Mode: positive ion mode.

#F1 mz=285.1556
(56.0499, 5) C3H6N+
(66.0858, 1)
(68.0498, 3) C4H6N+
(74.0602, 7) C3H8NO+
(82.0652, 1)
(84.0444, 1)
(84.9595, 1)
(86.0601, 1)
(97.0760, 21) C5H9N2+
(101.0707, 2) C4H9N2O+
(115.0866, 2) C5H11N2O+
(125.0707, 5) C6H9N2O+
(127.0859, 1) C6H11N2O+
(142.0973, 2) C6H12N3O+
(143.0814, 25) C6H11N2O2+
(149.0708, 3) C8H9N2O+
(152.0565, 1)
(168.1135, 1)
(180.1131, 17) C9H14N3O+
(184.1069, 1)
(190.8413, 1)
(206.9659, 1)
(225.1349, 4) C10H17N4O2+ loss of C2H4O2
(226.1185, 2) C10H16N3O3+ loss of C2H5NO
(228.9342, 1)
(239.1502, 13) C11H19N4O2+ loss of CH2O2
(243.0029, 1)
(244.1294, 1) C10H18N3O4+ loss of C2H3N
(246.9454, 2)
(256.9303, 2)
(267.1455, 3) C12H19N4O3+ loss of H2O
(274.9417, 4)
(285.1556, 100) C12H21N4O4+ precursor
Assignment: Ion formula C12H21N4O4+; adduct and structure open. Class: Carboxylic acids and derivatives. Confidence 0.94. RT 23 s.

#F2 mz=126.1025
(56.9652, 4)
(68.0497, 4) C4H6N+ loss of C2H6N2
(84.0445, 2)
(84.9597, 36)
(97.0760, 5) C5H9N2+ loss of CH3N
(98.0601, 3)
(102.9702, 9)
(109.0760, 100) C6H9N2+ loss of NH3
(110.0236, 2)
(120.9807, 4)
(121.9936, 2)
(126.1025, 32) C6H12N3+ precursor
Assignment: Ion formula C6H12N3+; adduct and structure open. May be an in-source fragment. Confidence 0.95. RT 26 s.

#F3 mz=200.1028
(56.0500, 4) C3H6N+
(84.0444, 3)
(84.0808, 4)
(84.9597, 2)
(101.0709, 13) C4H9N2O+ loss of C4H5NO2
(113.0344, 8) C4H5N2O2+ loss of C4H9NO
(121.0648, 3)
(140.0817, 40) C6H10N3O+ loss of C2H4O2
(141.0657, 100) C6H9N2O2+ loss of C2H5NO
(143.0815, 7) C6H11N2O2+ loss of C2H3NO
(158.0923, 95) C6H12N3O2+ loss of C2H2O
(182.0924, 12) C8H12N3O2+ loss of H2O
(200.1034, 10) C8H14N3O3+ precursor
Assignment: C8H14N3O3+; most likely C8H13N3O3 as [M+H]+. No structure assigned. Confidence 0.71. RT 28 s.

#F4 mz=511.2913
(76.0657, 3)
(78.0218, 3)
(84.0809, 22) C5H10N+
(98.0964, 45) C6H12N+
(99.0915, 3)
(100.0757, 27) C5H10NO+
(110.0964, 5) C7H12N+
(112.1120, 17) C7H14N+
(113.0712, 6) C5H9N2O+
(119.0491, 11) C8H7O+
(120.0571, 9)
(129.1384, 9) C7H17N2+
(155.1178, 46) C8H15N2O+
(169.1334, 10) C9H17N2O+
(171.1497, 4)
(176.2188, 3)
(195.8593, 3)
(212.1757, 4)
(214.1919, 19) C11H24N3O+
(229.2024, 12) C11H25N4O+
(238.1550, 5) C12H20N3O2+
(251.0699, 41) C16H11O3+
(254.1854, 6) C13H24N3O2+
(262.1145, 4)
(265.0853, 46) C17H13O3+
(322.1430, 12) C20H20NO3+
(419.1985, 6)
(464.2540, 4)
(476.2572, 8)
(493.2805, 100) C28H37N4O4+ loss of H2O
(511.2928, 29) C28H39N4O5+ precursor
Assignment: C28H39N4O5+; most likely C28H38N4O5 as [M+H]+. No structure assigned. Confidence 0.96. RT 30 s.

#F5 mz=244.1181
(70.0654, 7) C4H8N+
(84.0810, 10) C5H10N+
(86.0963, 3) C5H12N+
(95.0602, 3)
(97.0284, 20) C5H5O2+
(100.0756, 59) C5H10NO+
(107.0860, 2)
(112.0758, 32) C6H10NO+
(114.0909, 2)
(121.0649, 14) C8H9O+
(121.9434, 2)
(124.0756, 5) C7H10NO+
(129.1019, 2)
(136.0761, 4) C8H10NO+
(140.0703, 4) C7H10NO2+
(152.1073, 3) C9H14NO+ loss of C2H4O4
(158.0928, 5)
(164.0704, 16) C9H10NO2+ loss of C2H8O3
(196.0971, 16) C10H14NO3+ loss of CH4O2
(208.0968, 66) C11H14NO3+ loss of 2 H2O
(226.1073, 36) C11H16NO4+ loss of H2O
(244.1180, 100) C11H18NO5+ precursor
Assignment: Ion formula C11H18NO5+; adduct and structure open. Class: Organooxygen compounds. Confidence 0.99. RT 32 s.
Candidates for C11H19NO6 [M+H-H2O]+, with the chance of each: O=C1CCCCN1CC1(O)OC(CO)C(O)C1O (in silico) (9%); O=C1CCCCN1CC1(O)OCC(O)C(O)C1O (in silico) (4%); not listed (87%)

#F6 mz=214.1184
(57.0339, 16) C3H5O+
(60.0437, 4)
(76.0881, 4)
(84.9598, 9)
(101.0708, 10) C4H9N2O+
(113.0345, 7) C4H5N2O2+
(114.0551, 20) C5H8NO2+
(128.0706, 16) C6H10NO2+ loss of C3H6N2O
(140.0817, 36) C6H10N3O+ loss of C3H6O2
(141.0656, 74) C6H9N2O2+ loss of C3H7NO
(141.1824, 4)
(158.0924, 100) C6H12N3O2+ loss of C3H4O
(176.9374, 6)
(196.1086, 6) C9H14N3O2+ loss of H2O
(214.1189, 7) C9H16N3O3+ precursor
Assignment: C9H16N3O3+; most likely C9H15N3O3 as [M+H]+. No structure assigned. Confidence 0.75. RT 38 s.

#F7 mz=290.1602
(59.0495, 15) C3H7O+
(60.0814, 13) C3H10N+
(85.0285, 100) C4H5O2+
(101.0597, 10) C5H9O2+
(129.0545, 83) C6H9O3+
(137.0598, 6) C8H9O2+
(138.0549, 5) C7H8NO2+
(144.1013, 9) C7H14NO2+
(154.0970, 6)
(199.0591, 7)
(231.0858, 18) C10H15O6+ loss of C3H9N
(253.0579, 5)
(290.1594, 85) C13H24NO6+ precursor
Assignment: [M+H]+ of CAR 6:1;O2, C13H23NO6 (rule-based lipid annotation). RT 39 s.

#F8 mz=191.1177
(84.9812, 2)
(95.0603, 3)
(105.0335, 100) C7H5O+ loss of C4H10N2
(145.0760, 4) C9H9N2+ loss of C2H6O
(146.0598, 5) C9H8NO+ loss of C2H7N
(150.0548, 11)
(163.0578, 3)
(163.1064, 3)
(173.0711, 2)
(173.1074, 11) C11H13N2+ loss of H2O
(174.0913, 10) C11H12NO+ loss of NH3
(176.0579, 3)
(185.2213, 2)
(191.1177, 56) C11H15N2O+ precursor
Assignment: C11H15N2O+; most likely C11H14N2O as [M+H]+. No structure assigned. Confidence 0.94. RT 40 s.

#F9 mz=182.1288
(84.0445, 5) C4H6NO+ loss of C5H10N2
(99.0916, 2) C5H11N2+ loss of C4H5NO
(109.0397, 1) C5H5N2O+ loss of C4H11N
(123.0915, 2)
(126.0662, 2) C5H8N3O+ loss of C4H8
(134.0462, 1)
(137.0707, 2) C7H9N2O+ loss of C2H7N
(154.0974, 24) C7H12N3O+ loss of C2H4
(164.1069, 1)
(182.1287, 100) C9H16N3O+ precursor
Assignment: C9H15N3O, [M+H]+: CCN(CC)c1nc(=O)cc(C)[nH]1 or an isomer (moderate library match). RT 43 s.

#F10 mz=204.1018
(109.0757, 10)
(147.0439, 81) C9H7O2+ loss of C3H7N
(176.1183, 25)
(186.0897, 3)
(204.1012, 100) C12H14NO2+ precursor
Assignment: Ion formula C12H14NO2+; adduct and structure open. Confidence 0.93. RT 55 s.

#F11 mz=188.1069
(70.0654, 3)
(118.0650, 24) C8H8N+ loss of C4H6O
(142.0652, 2)
(143.0729, 3)
(144.0807, 19) C10H10N+ loss of C2H4O
(146.0599, 100) C9H8NO+ loss of C3H6
(170.0598, 7)
Assignment: Ion formula C12H14NO+; adduct and structure open. Confidence 0.99. RT 57 s.
Candidates for C12H13NO [M+H]+, with the chance of each: 1-propan-2-ylindole-3-carbaldehyde, CC(C)n1cc(C=O)c2ccccc21 (10%); not listed (90%)

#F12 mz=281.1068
(70.0655, 10) C4H8N+
(71.0379, 2)
(98.0573, 3)
(103.0449, 3)
(110.0713, 50) C5H8N3+
(122.0712, 33) C6H8N3+
(123.0790, 37) C6H9N3+•
(172.0424, 5) C7H10NO2S+
(218.1181, 6)
(235.1016, 5) C11H15N4S+ loss of CH2O2
(253.1108, 3) C11H17N4OS+ loss of CO
(281.1068, 100) C12H17N4O2S+ precursor
Assignment: C12H17N4O2S+; most likely C12H16N4O2S as [M+H]+. No structure assigned. Confidence 0.72. RT 58 s.
Candidates, with the chance of each: Cc1ncc(Cn2c(C)c(CCO)sc2=O)c(N)n1 as [M+H]+ (42%); Cc1ncc(C[n+]2csc(C(O)CO)c2C)c(N)n1 as [M]+ (5%); not listed (53%)

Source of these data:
Source given for the study: environmental samples
Mass spectrometer: Q Exactive
Run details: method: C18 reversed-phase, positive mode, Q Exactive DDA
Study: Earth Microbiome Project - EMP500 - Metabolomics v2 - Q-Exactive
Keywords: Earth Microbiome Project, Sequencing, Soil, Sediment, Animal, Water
